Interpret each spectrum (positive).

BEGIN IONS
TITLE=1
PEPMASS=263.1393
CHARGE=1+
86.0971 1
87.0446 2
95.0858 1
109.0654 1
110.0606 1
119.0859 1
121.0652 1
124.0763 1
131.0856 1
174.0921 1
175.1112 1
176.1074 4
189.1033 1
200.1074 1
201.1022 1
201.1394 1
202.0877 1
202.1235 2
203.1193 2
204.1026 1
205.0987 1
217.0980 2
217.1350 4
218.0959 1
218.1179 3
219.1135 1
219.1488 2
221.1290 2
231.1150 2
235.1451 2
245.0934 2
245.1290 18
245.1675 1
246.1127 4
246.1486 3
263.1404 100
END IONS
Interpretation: The ion is C14H19N2O3+. It comes off at 156 s.
Fragment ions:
- 86.0971 C5H12N+ loss of C9H7NO3
- 87.0446 C4H7O2+ loss of C10H12N2O
- 95.0858 C7H11+ loss of C7H8N2O3
- 109.0654 C7H9O+ loss of C7H10N2O2
- 110.0606 C6H8NO+ loss of C8H11NO2
- 119.0859 C9H11+ loss of C5H8N2O3
- 121.0652 C8H9O+ loss of C6H10N2O2
- 124.0763 C7H10NO+ loss of C7H9NO2
- 131.0856 C10H11+ loss of C4H8N2O3
- 174.0921 C11H12NO+ loss of C3H7NO2
- 176.1074 C11H14NO+ loss of C3H5NO2
- 189.1033 C11H13N2O+ loss of C3H6O2
- 200.1074 C13H14NO+ loss of CH5NO2
- 201.1022 C12H13N2O+ loss of C2H6O2
- 201.1394 C13H17N2+ loss of CH2O3
- 202.0877 C12H12NO2+ loss of C2H7NO
- 202.1235 C13H16NO+ loss of CH3NO2
- 203.1193 C12H15N2O+ loss of C2H4O2
- 204.1026 C12H14NO2+ loss of C2H5NO
- 205.0987 C11H13N2O2+ loss of C3H6O
- 217.0980 C12H13N2O2+ loss of C2H6O
- 217.1350 C13H17N2O+ loss of CH2O2
- 218.1179 C13H16NO2+ loss of CH3NO
- 219.1135 C12H15N2O2+ loss of C2H4O
- 221.1290 C12H17N2O2+ loss of C2H2O
- 235.1451 C13H19N2O2+ loss of CO
- 245.1290 C14H17N2O2+ loss of H2O
- 246.1127 C14H16NO3+ loss of NH3
- 263.1404 precursor

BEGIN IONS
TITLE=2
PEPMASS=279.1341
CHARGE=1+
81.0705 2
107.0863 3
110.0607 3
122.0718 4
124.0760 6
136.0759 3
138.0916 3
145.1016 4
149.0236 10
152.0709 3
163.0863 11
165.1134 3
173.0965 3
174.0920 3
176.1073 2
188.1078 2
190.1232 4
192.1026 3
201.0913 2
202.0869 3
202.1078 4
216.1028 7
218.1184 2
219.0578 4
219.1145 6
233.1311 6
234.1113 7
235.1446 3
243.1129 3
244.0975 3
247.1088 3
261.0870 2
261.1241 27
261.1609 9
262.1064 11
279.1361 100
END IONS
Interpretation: The ion is C14H19N2O4+. It comes off at 158 s.
Fragment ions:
- 81.0705 C6H9+ loss of C8H10N2O4
- 107.0863 C8H11+ loss of C6H8N2O4
- 110.0607 C6H8NO+ loss of C8H11NO3
- 124.0760 C7H10NO+ loss of C7H9NO3
- 136.0759 C8H10NO+ loss of C6H9NO3
- 138.0916 C8H12NO+ loss of C6H7NO3
- 149.0236 C8H5O3+ loss of C6H14N2O
- 152.0709 C8H10NO2+ loss of C6H9NO2
- 163.0863 C9H11N2O+ loss of C5H8O3
- 173.0965 C12H13O+ loss of C2H6N2O3
- 174.0920 C11H12NO+ loss of C3H7NO3
- 176.1073 C11H14NO+ loss of C3H5NO3
- 188.1078 C12H14NO+ loss of C2H5NO3
- 190.1232 C12H16NO+ loss of C2H3NO3
- 192.1026 C11H14NO2+ loss of C3H5NO2
- 201.0913 C13H13O2+ loss of CH6N2O2
- 202.0869 C12H12NO2+ loss of C2H7NO2
- 202.1078 C9H16NO4+ loss of C5H3N
- 216.1028 C13H14NO2+ loss of CH5NO2
- 218.1184 C13H16NO2+ loss of CH3NO2
- 235.1446 C13H19N2O2+ loss of CO2
- 243.1129 C14H15N2O2+ loss of 2 H2O
- 244.0975 C14H14NO3+ loss of H2O + NH3
- 247.1088 C13H15N2O3+ loss of CH4O
- 261.1241 C14H17N2O3+ loss of H2O
- 279.1361 precursor

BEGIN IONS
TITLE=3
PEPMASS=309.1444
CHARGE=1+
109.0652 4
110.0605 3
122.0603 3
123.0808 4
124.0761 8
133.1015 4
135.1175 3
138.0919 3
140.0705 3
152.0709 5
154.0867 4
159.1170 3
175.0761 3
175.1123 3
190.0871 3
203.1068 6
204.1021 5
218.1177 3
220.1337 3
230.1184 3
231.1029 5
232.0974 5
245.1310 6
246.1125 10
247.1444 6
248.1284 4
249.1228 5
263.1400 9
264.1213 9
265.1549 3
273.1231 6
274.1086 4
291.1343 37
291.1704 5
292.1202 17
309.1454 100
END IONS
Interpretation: The ion is C15H21N2O5+. It comes off at 159 s.
Fragment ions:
- 109.0652 C7H9O+
- 110.0605 C6H8NO+ loss of C9H13NO4
- 122.0603 C7H8NO+ loss of C8H13NO4
- 124.0761 C7H10NO+ loss of C8H11NO4
- 135.1175 C10H15+ loss of C5H6N2O5
- 138.0919 C8H12NO+ loss of C7H9NO4
- 140.0705 C7H10NO2+ loss of C8H11NO3
- 152.0709 C8H10NO2+ loss of C7H11NO3
- 154.0867 C8H12NO2+ loss of C7H9NO3
- 175.0761 C11H11O2+ loss of C4H10N2O3
- 175.1123 C12H15O+ loss of C3H6N2O4
- 190.0871 C11H12NO2+ loss of C4H9NO3
- 203.1068 C13H15O2+ loss of C2H6N2O3
- 204.1021 C12H14NO2+ loss of C3H7NO3
- 218.1177 C13H16NO2+ loss of C2H5NO3
- 220.1337 C13H18NO2+ loss of C2H3NO3
- 230.1184 C14H16NO2+ loss of CH5NO3
- 231.1029 C14H15O3+ loss of CH6N2O2
- 232.0974 C13H14NO3+ loss of C2H7NO2
- 246.1125 C14H16NO3+ loss of CH5NO2
- 247.1444 C14H19N2O2+ loss of CH2O3
- 248.1284 C14H18NO3+ loss of CH3NO2
- 263.1400 C14H19N2O3+ loss of CH2O2
- 265.1549 C14H21N2O3+ loss of CO2
- 274.1086 C15H16NO4+ loss of H2O + NH3
- 291.1343 C15H19N2O4+ loss of H2O
- 309.1454 precursor

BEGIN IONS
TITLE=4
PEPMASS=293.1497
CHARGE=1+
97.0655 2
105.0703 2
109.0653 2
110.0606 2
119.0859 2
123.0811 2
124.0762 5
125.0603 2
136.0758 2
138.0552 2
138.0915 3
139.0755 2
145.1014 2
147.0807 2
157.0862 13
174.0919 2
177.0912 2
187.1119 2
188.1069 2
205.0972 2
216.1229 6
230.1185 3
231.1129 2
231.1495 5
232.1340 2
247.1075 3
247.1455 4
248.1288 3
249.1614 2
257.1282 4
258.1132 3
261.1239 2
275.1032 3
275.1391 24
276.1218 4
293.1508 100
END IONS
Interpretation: The ion is C15H21N2O4+. It comes off at 159 s.
Fragment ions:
- 97.0655 C6H9O+ loss of C9H12N2O3
- 105.0703 C8H9+ loss of C7H12N2O4
- 109.0653 C7H9O+ loss of C8H12N2O3
- 110.0606 C6H8NO+ loss of C9H13NO3
- 119.0859 C9H11+ loss of C6H10N2O4
- 124.0762 C7H10NO+ loss of C8H11NO3
- 125.0603 C7H9O2+ loss of C8H12N2O2
- 136.0758 C8H10NO+ loss of C7H11NO3
- 138.0552 C7H8NO2+ loss of C8H13NO2
- 138.0915 C8H12NO+ loss of C7H9NO3
- 139.0755 C8H11O2+ loss of C7H10N2O2
- 147.0807 C10H11O+ loss of C5H10N2O3
- 157.0862 C8H13O3+ loss of C7H8N2O
- 174.0919 C11H12NO+ loss of C4H9NO3
- 177.0912 C11H13O2+ loss of C4H8N2O2
- 187.1119 C13H15O+ loss of C2H6N2O3
- 188.1069 C12H14NO+ loss of C3H7NO3
- 205.0972 C11H13N2O2+ loss of C4H8O2
- 216.1229 C10H18NO4+ loss of C5H3N
- 230.1185 C14H16NO2+ loss of CH5NO2
- 231.1129 C13H15N2O2+ loss of C2H6O2
- 231.1495 C14H19N2O+ loss of CH2O3
- 232.1340 C14H18NO2+ loss of CH3NO2
- 247.1455 C14H19N2O2+ loss of CH2O2
- 248.1288 C14H18NO3+ loss of CH3NO
- 249.1614 C14H21N2O2+ loss of CO2
- 258.1132 C15H16NO3+ loss of H2O + NH3
- 261.1239 C14H17N2O3+ loss of CH4O
- 275.1391 C15H19N2O3+ loss of H2O
- 293.1508 precursor

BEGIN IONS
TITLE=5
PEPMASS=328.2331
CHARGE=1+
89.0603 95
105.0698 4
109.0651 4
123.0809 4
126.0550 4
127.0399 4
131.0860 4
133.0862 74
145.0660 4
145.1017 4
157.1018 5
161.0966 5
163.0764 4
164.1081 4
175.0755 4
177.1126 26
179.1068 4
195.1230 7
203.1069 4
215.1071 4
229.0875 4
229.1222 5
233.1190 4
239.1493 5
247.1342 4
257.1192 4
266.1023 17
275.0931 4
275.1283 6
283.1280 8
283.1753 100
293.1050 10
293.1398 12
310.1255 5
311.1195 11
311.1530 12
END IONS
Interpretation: C14H34NO7+; most likely C14H30O7 as [M+NH4]+. No structure assigned. Class: Organooxygen compounds. It comes off at 160 s.
Fragment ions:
- 89.0603 C4H9O2+
- 109.0651 C7H9O+
- 127.0399 C6H7O3+
- 145.0660 C10H9O+ loss of C4H25NO6
- 157.1018 C12H13+ loss of C2H21NO7
- 161.0966 C11H13O+ loss of C3H21NO6
- 164.1081 C10H14NO+ loss of C4H20O6
- 177.1126 C8H17O4+ loss of C6H17NO3
- 195.1230 C8H19O5+ loss of C6H15NO2
- 239.1493 C10H23O6+ loss of C4H11NO
- 283.1753 C12H27O7+ loss of C2H7N

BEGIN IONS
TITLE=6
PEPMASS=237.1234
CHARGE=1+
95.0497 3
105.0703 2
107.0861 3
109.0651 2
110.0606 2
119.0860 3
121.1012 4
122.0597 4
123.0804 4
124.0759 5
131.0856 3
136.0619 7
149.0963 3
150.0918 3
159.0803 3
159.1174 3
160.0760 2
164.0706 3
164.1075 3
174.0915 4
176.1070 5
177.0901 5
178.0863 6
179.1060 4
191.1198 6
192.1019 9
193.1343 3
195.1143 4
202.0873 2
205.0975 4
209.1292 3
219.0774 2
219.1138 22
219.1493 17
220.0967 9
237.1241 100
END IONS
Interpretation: The ion is C12H17N2O3+. It comes off at 161 s.
Fragment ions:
- 95.0497 C6H7O+ loss of C6H10N2O2
- 105.0703 C8H9+ loss of C4H8N2O3
- 107.0861 C8H11+ loss of C4H6N2O3
- 109.0651 C7H9O+ loss of C5H8N2O2
- 110.0606 C6H8NO+ loss of C6H9NO2
- 119.0860 C9H11+ loss of C3H6N2O3
- 122.0597 C7H8NO+ loss of C5H9NO2
- 124.0759 C7H10NO+ loss of C5H7NO2
- 131.0856 C10H11+ loss of C2H6N2O3
- 149.0963 C10H13O+ loss of C2H4N2O2
- 150.0918 C9H12NO+ loss of C3H5NO2
- 159.0803 C11H11O+ loss of CH6N2O2
- 160.0760 C10H10NO+ loss of C2H7NO2
- 164.0706 C9H10NO2+ loss of C3H7NO
- 164.1075 C10H14NO+ loss of C2H3NO2
- 174.0915 C11H12NO+ loss of CH5NO2
- 176.1070 C11H14NO+ loss of CH3NO2
- 178.0863 C10H12NO2+ loss of C2H5NO
- 192.1019 C11H14NO2+ loss of CH3NO
- 193.1343 C11H17N2O+ loss of CO2
- 195.1143 C10H15N2O2+ loss of C2H2O
- 202.0873 C12H12NO2+ loss of H2O + NH3
- 205.0975 C11H13N2O2+ loss of CH4O
- 209.1292 C11H17N2O2+ loss of CO
- 219.1138 C12H15N2O2+ loss of H2O
- 220.0967 C12H14NO3+ loss of NH3
- 237.1241 precursor

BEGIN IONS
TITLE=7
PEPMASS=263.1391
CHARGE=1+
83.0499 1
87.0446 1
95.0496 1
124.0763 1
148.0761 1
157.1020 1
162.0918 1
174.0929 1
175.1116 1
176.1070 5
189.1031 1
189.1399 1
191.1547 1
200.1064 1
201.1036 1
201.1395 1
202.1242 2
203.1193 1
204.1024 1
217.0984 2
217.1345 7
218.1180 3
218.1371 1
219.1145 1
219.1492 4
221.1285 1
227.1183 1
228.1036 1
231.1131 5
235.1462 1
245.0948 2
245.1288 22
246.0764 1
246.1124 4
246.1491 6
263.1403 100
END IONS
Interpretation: The ion is C14H19N2O3+. It comes off at 162 s.
Fragment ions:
- 95.0496 C6H7O+ loss of C8H12N2O2
- 124.0763 C7H10NO+ loss of C7H9NO2
- 157.1020 C12H13+ loss of C2H6N2O3
- 162.0918 C10H12NO+ loss of C4H7NO2
- 176.1070 C11H14NO+ loss of C3H5NO2
- 191.1547 C12H19N2+ loss of C2O3
- 201.1036 C12H13N2O+ loss of C2H6O2
- 201.1395 C13H17N2+ loss of CH2O3
- 202.1242 C13H16NO+ loss of CH3NO2
- 203.1193 C12H15N2O+ loss of C2H4O2
- 204.1024 C12H14NO2+ loss of C2H5NO
- 217.0984 C12H13N2O2+ loss of C2H6O
- 217.1345 C13H17N2O+ loss of CH2O2
- 218.1180 C13H16NO2+ loss of CH3NO
- 219.1492 C13H19N2O+ loss of CO2
- 227.1183 C14H15N2O+ loss of 2 H2O
- 231.1131 C13H15N2O2+ loss of CH4O
- 245.1288 C14H17N2O2+ loss of H2O
- 246.1124 C14H16NO3+ loss of NH3
- 263.1403 precursor

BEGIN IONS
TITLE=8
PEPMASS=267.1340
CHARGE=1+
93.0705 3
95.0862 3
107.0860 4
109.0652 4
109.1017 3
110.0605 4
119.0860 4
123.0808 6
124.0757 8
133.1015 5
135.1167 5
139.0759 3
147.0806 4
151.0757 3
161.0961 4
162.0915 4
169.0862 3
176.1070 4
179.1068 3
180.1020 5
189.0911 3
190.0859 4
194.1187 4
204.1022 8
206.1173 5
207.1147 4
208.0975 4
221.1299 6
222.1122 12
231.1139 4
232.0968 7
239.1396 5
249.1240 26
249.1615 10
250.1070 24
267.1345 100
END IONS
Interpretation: The ion is C13H19N2O4+. It comes off at 163 s.
Fragment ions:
- 93.0705 C7H9+ loss of C6H10N2O4
- 95.0862 C7H11+ loss of C6H8N2O4
- 107.0860 C8H11+ loss of C5H8N2O4
- 109.0652 C7H9O+ loss of C6H10N2O3
- 109.1017 C8H13+ loss of C5H6N2O4
- 110.0605 C6H8NO+ loss of C7H11NO3
- 119.0860 C9H11+ loss of C4H8N2O4
- 124.0757 C7H10NO+ loss of C6H9NO3
- 135.1167 C10H15+ loss of C3H4N2O4
- 139.0759 C8H11O2+ loss of C5H8N2O2
- 147.0806 C10H11O+ loss of C3H8N2O3
- 151.0757 C9H11O2+ loss of C4H8N2O2
- 161.0961 C11H13O+ loss of C2H6N2O3
- 162.0915 C10H12NO+ loss of C3H7NO3
- 169.0862 C9H13O3+ loss of C4H6N2O
- 176.1070 C11H14NO+ loss of C2H5NO3
- 179.1068 C11H15O2+ loss of C2H4N2O2
- 180.1020 C10H14NO2+ loss of C3H5NO2
- 189.0911 C12H13O2+ loss of CH6N2O2
- 190.0859 C11H12NO2+ loss of C2H7NO2
- 194.1187 C11H16NO2+ loss of C2H3NO2
- 204.1022 C12H14NO2+ loss of CH5NO2
- 206.1173 C12H16NO2+ loss of CH3NO2
- 208.0975 C11H14NO3+ loss of C2H5NO
- 221.1299 C12H17N2O2+ loss of CH2O2
- 222.1122 C12H16NO3+ loss of CH3NO
- 231.1139 C13H15N2O2+ loss of 2 H2O
- 232.0968 C13H14NO3+ loss of H2O + NH3
- 239.1396 C12H19N2O3+ loss of CO
- 249.1240 C13H17N2O3+ loss of H2O
- 267.1345 precursor

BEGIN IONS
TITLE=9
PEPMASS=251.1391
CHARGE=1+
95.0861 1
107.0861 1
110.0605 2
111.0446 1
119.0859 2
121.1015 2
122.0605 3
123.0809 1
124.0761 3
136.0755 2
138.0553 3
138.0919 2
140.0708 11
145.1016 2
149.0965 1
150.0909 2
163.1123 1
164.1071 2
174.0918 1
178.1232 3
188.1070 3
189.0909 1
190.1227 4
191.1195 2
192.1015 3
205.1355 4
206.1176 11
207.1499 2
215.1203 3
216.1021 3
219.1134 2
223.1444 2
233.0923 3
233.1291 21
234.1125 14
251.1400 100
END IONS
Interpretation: C13H19N2O3+; most likely C13H18N2O3 as [M+H]+. No structure assigned. It comes off at 164 s.
Fragment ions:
- 95.0861 C7H11+ loss of C6H8N2O3
- 107.0861 C8H11+ loss of C5H8N2O3
- 110.0605 C6H8NO+ loss of C7H11NO2
- 111.0446 C6H7O2+ loss of C7H12N2O
- 119.0859 C9H11+ loss of C4H8N2O3
- 122.0605 C7H8NO+ loss of C6H11NO2
- 124.0761 C7H10NO+ loss of C6H9NO2
- 136.0755 C8H10NO+ loss of C5H9NO2
- 138.0553 C7H8NO2+ loss of C6H11NO
- 138.0919 C8H12NO+ loss of C5H7NO2
- 140.0708 C7H10NO2+ loss of C6H9NO
- 149.0965 C10H13O+ loss of C3H6N2O2
- 150.0909 C9H12NO+ loss of C4H7NO2
- 163.1123 C11H15O+ loss of C2H4N2O2
- 164.1071 C10H14NO+ loss of C3H5NO2
- 174.0918 C11H12NO+ loss of C2H7NO2
- 178.1232 C11H16NO+ loss of C2H3NO2
- 188.1070 C12H14NO+ loss of CH5NO2
- 189.0909 C12H13O2+ loss of CH6N2O
- 190.1227 C12H16NO+ loss of CH3NO2
- 192.1015 C11H14NO2+ loss of C2H5NO
- 206.1176 C12H16NO2+ loss of CH3NO
- 207.1499 C12H19N2O+ loss of CO2
- 216.1021 C13H14NO2+ loss of H2O + NH3
- 219.1134 C12H15N2O2+ loss of CH4O
- 223.1444 C12H19N2O2+ loss of CO
- 233.1291 C13H17N2O2+ loss of H2O
- 234.1125 C13H16NO3+ loss of NH3
- 251.1400 precursor

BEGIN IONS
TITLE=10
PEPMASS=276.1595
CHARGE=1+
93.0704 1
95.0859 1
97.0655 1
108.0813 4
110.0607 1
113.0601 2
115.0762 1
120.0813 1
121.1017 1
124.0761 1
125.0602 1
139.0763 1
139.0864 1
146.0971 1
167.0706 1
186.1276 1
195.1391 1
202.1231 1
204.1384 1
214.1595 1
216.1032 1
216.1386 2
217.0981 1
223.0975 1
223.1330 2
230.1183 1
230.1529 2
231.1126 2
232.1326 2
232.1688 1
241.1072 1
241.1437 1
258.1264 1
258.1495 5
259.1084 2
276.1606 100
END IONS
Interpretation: The ion is C16H22NO3+. It comes off at 164 s.
Fragment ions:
- 93.0704 C7H9+ loss of C9H13NO3
- 95.0859 C7H11+ loss of C9H11NO3
- 97.0655 C6H9O+ loss of C10H13NO2
- 108.0813 C7H10N+ loss of C9H12O3
- 110.0607 C6H8NO+ loss of C10H14O2
- 113.0601 C6H9O2+ loss of C10H13NO
- 115.0762 C6H11O2+ loss of C10H11NO
- 120.0813 C8H10N+ loss of C8H12O3
- 124.0761 C7H10NO+ loss of C9H12O2
- 125.0602 C7H9O2+ loss of C9H13NO
- 139.0763 C8H11O2+ loss of C8H11NO
- 146.0971 C10H12N+ loss of C6H10O3
- 167.0706 C9H11O3+ loss of C7H11N
- 186.1276 C13H16N+ loss of C3H6O3
- 195.1391 C12H19O2+ loss of C4H3NO
- 202.1231 C13H16NO+ loss of C3H6O2
- 204.1384 C13H18NO+ loss of C3H4O2
- 214.1595 C15H20N+ loss of CH2O3
- 216.1032 C13H14NO2+ loss of C3H8O
- 216.1386 C14H18NO+ loss of C2H4O2
- 223.1330 C13H19O3+ loss of C3H3N
- 230.1183 C14H16NO2+ loss of C2H6O
- 258.1264 C16H18O3+•
- 258.1495 C16H20NO2+ loss of H2O
- 276.1606 precursor

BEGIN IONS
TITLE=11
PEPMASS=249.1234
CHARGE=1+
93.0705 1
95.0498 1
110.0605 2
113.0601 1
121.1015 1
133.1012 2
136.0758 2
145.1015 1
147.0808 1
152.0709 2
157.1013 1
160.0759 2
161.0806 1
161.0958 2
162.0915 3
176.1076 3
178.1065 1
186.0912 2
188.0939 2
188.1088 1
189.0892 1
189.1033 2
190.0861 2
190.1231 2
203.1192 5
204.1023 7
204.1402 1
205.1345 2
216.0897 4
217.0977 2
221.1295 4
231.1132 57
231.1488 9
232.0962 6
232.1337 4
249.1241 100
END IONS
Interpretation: The ion is C13H17N2O3+. Co-elutes with scan 8, which gives this ion as a fragment: possibly formed in the source. It comes off at 164 s.
Fragment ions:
- 162.0915 C10H12NO+ loss of C3H5NO2
- 176.1076 C11H14NO+ loss of C2H3NO2
- 189.1033 C11H13N2O+ loss of C2H4O2
- 203.1192 C12H15N2O+ loss of CH2O2
- 204.1023 C12H14NO2+ loss of CH3NO
- 205.1345 C12H17N2O+ loss of CO2
- 221.1295 C12H17N2O2+ loss of CO
- 231.1132 C13H15N2O2+ loss of H2O
- 249.1241 precursor

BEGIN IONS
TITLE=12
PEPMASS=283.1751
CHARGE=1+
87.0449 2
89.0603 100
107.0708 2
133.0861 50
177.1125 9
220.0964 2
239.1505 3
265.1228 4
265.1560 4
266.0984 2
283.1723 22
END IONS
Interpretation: Level 2: Hexaethylene glycol | C12H26O7 | [M+H]+ | OCCOCCOCCOCCOCCOCCO. It comes off at 165 s.
Fragment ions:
- 87.0449 C4H7O2+ loss of C8H20O5
- 89.0603 C4H9O2+ (piece *CCOCCO)
- 177.1125 C8H17O4+ (piece *CCOCCOCCOCCO)
- 239.1505 C10H23O6+ loss of C2H4O

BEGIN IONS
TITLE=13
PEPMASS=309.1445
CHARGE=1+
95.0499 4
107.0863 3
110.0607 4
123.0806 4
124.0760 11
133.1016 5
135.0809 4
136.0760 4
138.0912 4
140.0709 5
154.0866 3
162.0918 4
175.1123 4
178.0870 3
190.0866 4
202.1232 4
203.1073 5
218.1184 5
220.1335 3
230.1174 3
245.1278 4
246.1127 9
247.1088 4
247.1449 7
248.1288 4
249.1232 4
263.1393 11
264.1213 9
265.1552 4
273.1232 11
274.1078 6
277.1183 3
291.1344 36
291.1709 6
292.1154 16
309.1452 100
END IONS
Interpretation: The ion is C15H21N2O5+. It comes off at 165 s.
Fragment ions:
- 95.0499 C6H7O+
- 107.0863 C8H11+
- 110.0607 C6H8NO+ loss of C9H13NO4
- 124.0760 C7H10NO+ loss of C8H11NO4
- 135.0809 C9H11O+ loss of C6H10N2O4
- 136.0760 C8H10NO+ loss of C7H11NO4
- 138.0912 C8H12NO+ loss of C7H9NO4
- 140.0709 C7H10NO2+ loss of C8H11NO3
- 154.0866 C8H12NO2+ loss of C7H9NO3
- 162.0918 C10H12NO+ loss of C5H9NO4
- 175.1123 C12H15O+ loss of C3H6N2O4
- 178.0870 C10H12NO2+ loss of C5H9NO3
- 190.0866 C11H12NO2+ loss of C4H9NO3
- 202.1232 C13H16NO+ loss of C2H5NO4
- 203.1073 C13H15O2+ loss of C2H6N2O3
- 218.1184 C13H16NO2+ loss of C2H5NO3
- 220.1335 C13H18NO2+ loss of C2H3NO3
- 230.1174 C14H16NO2+ loss of CH5NO3
- 246.1127 C14H16NO3+ loss of CH5NO2
- 247.1088 C13H15N2O3+ loss of C2H6O2
- 247.1449 C14H19N2O2+ loss of CH2O3
- 248.1288 C14H18NO3+ loss of CH3NO2
- 249.1232 C13H17N2O3+ loss of C2H4O2
- 263.1393 C14H19N2O3+ loss of CH2O2
- 265.1552 C14H21N2O3+ loss of CO2
- 274.1078 C15H16NO4+ loss of H2O + NH3
- 277.1183 C14H17N2O4+ loss of CH4O
- 291.1344 C15H19N2O4+ loss of H2O
- 309.1452 precursor

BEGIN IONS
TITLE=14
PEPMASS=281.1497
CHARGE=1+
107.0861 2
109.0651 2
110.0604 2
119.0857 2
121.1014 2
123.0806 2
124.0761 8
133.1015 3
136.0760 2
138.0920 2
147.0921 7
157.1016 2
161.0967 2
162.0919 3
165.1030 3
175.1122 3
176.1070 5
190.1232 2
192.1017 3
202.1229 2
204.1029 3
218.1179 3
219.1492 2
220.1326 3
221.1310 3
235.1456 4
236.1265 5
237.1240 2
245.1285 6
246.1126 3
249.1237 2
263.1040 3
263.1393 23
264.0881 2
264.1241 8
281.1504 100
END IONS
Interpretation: The ion is C14H21N2O4+. It comes off at 165 s.
Fragment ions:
- 107.0861 C8H11+ loss of C6H10N2O4
- 109.0651 C7H9O+ loss of C7H12N2O3
- 110.0604 C6H8NO+ loss of C8H13NO3
- 119.0857 C9H11+ loss of C5H10N2O4
- 124.0761 C7H10NO+ loss of C7H11NO3
- 136.0760 C8H10NO+ loss of C6H11NO3
- 138.0920 C8H12NO+ loss of C6H9NO3
- 147.0921 C9H11N2+ loss of C5H10O4
- 157.1016 C12H13+ loss of C2H8N2O4
- 161.0967 C11H13O+ loss of C3H8N2O3
- 162.0919 C10H12NO+ loss of C4H9NO3
- 165.1030 C9H13N2O+ loss of C5H8O3
- 175.1122 C12H15O+ loss of C2H6N2O3
- 176.1070 C11H14NO+ loss of C3H7NO3
- 190.1232 C12H16NO+ loss of C2H5NO3
- 192.1017 C11H14NO2+ loss of C3H7NO2
- 202.1229 C13H16NO+ loss of CH5NO3
- 204.1029 C12H14NO2+ loss of C2H7NO2
- 218.1179 C13H16NO2+ loss of CH5NO2
- 219.1492 C13H19N2O+ loss of CH2O3
- 235.1456 C13H19N2O2+ loss of CH2O2
- 237.1240 C12H17N2O3+ loss of C2H4O
- 245.1285 C14H17N2O2+ loss of 2 H2O
- 246.1126 C14H16NO3+ loss of H2O + NH3
- 249.1237 C13H17N2O3+ loss of CH4O
- 263.1393 C14H19N2O3+ loss of H2O
- 264.1241 C14H18NO4+ loss of NH3
- 281.1504 precursor

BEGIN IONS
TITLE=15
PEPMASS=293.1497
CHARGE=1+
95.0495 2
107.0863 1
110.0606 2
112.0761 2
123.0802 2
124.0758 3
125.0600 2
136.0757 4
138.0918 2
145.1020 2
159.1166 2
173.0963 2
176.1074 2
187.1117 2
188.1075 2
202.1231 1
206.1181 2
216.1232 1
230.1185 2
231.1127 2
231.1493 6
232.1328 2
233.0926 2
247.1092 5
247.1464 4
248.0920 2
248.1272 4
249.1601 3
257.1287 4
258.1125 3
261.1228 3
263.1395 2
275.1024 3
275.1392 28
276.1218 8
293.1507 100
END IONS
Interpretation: The ion is C15H21N2O4+. It comes off at 165 s.
Fragment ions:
- 95.0495 C6H7O+ loss of C9H14N2O3
- 107.0863 C8H11+ loss of C7H10N2O4
- 110.0606 C6H8NO+ loss of C9H13NO3
- 112.0761 C6H10NO+ loss of C9H11NO3
- 124.0758 C7H10NO+ loss of C8H11NO3
- 125.0600 C7H9O2+ loss of C8H12N2O2
- 136.0757 C8H10NO+ loss of C7H11NO3
- 138.0918 C8H12NO+ loss of C7H9NO3
- 173.0963 C12H13O+ loss of C3H8N2O3
- 176.1074 C11H14NO+ loss of C4H7NO3
- 187.1117 C13H15O+ loss of C2H6N2O3
- 188.1075 C12H14NO+ loss of C3H7NO3
- 202.1231 C13H16NO+ loss of C2H5NO3
- 206.1181 C12H16NO2+ loss of C3H5NO2
- 216.1232 C10H18NO4+ loss of C5H3N
- 230.1185 C14H16NO2+ loss of CH5NO2
- 231.1127 C13H15N2O2+ loss of C2H6O2
- 231.1493 C14H19N2O+ loss of CH2O3
- 233.0926 C12H13N2O3+ loss of C3H8O
- 247.1092 C13H15N2O3+ loss of C2H6O
- 248.0920 C13H14NO4+ loss of C2H7N
- 249.1601 C14H21N2O2+ loss of CO2
- 257.1287 C15H17N2O2+ loss of 2 H2O
- 258.1125 C15H16NO3+ loss of H2O + NH3
- 263.1395 C14H19N2O3+ loss of CH2O
- 275.1392 C15H19N2O3+ loss of H2O
- 293.1507 precursor
Chance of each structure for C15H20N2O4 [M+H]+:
- Bripiodionen, CC(C)C1OC(=C2C(=O)C(CC(N)=O)N=C2O)C=CC1C, p=0.08
- Epiderstatin, CC1CC(C)C(O)=NC1=CC(=O)CC1CC(=O)N=C(O)C1, p=0.04
- other, p=0.88

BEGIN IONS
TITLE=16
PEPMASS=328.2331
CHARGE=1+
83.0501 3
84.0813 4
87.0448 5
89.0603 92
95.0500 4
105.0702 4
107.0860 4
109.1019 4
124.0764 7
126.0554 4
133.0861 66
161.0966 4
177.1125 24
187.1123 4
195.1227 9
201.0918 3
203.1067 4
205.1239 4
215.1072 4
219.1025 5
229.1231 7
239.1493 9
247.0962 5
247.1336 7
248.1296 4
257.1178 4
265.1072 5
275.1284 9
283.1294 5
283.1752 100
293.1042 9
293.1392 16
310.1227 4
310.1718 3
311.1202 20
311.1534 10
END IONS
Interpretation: C14H34NO7+; most likely C14H30O7 as [M+NH4]+. No structure assigned. Class: Organooxygen compounds. It comes off at 166 s.
Fragment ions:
- 87.0448 C4H7O2+
- 89.0603 C4H9O2+
- 161.0966 C11H13O+ loss of C3H21NO6
- 177.1125 C8H17O4+ loss of C6H17NO3
- 195.1227 C8H19O5+ loss of C6H15NO2
- 239.1493 C10H23O6+ loss of C4H11NO
- 283.1752 C12H27O7+ loss of C2H7N

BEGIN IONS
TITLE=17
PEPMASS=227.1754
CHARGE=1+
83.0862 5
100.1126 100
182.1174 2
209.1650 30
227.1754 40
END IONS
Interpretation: The ion is C12H23N2O2+. It comes off at 166 s.
Fragment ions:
- 83.0862 C6H11+ loss of C6H12N2O2
- 100.1126 C6H14N+ loss of C6H9NO2
- 209.1650 C12H21N2O+ loss of H2O
- 227.1754 precursor

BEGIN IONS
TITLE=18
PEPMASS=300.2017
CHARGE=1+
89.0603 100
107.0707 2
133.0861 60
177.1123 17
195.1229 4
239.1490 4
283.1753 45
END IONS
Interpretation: C12H26O7, seen as [M+NH4]+; assigned to Hexaethylene glycol, OCCOCCOCCOCCOCCOCCO. Class: Organooxygen compounds. It comes off at 167 s.
Fragment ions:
- 89.0603 C4H9O2+ (piece *CCOCCO)
- 283.1753 C12H27O7+ loss of NH3
Chance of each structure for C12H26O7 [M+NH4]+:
- Hexaethylene glycol, OCCOCCOCCOCCOCCOCCO, p=0.95
- other, p=0.05

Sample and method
Source given for the study: environmental samples
Acquired on: Q Exactive
Study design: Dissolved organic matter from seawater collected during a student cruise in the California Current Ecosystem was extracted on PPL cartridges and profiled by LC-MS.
Run details: extract: solid-phase extraction, PPL cartridge; material: seawater dissolved organic matter; setting: California Current Ecosystem, open ocean
Project: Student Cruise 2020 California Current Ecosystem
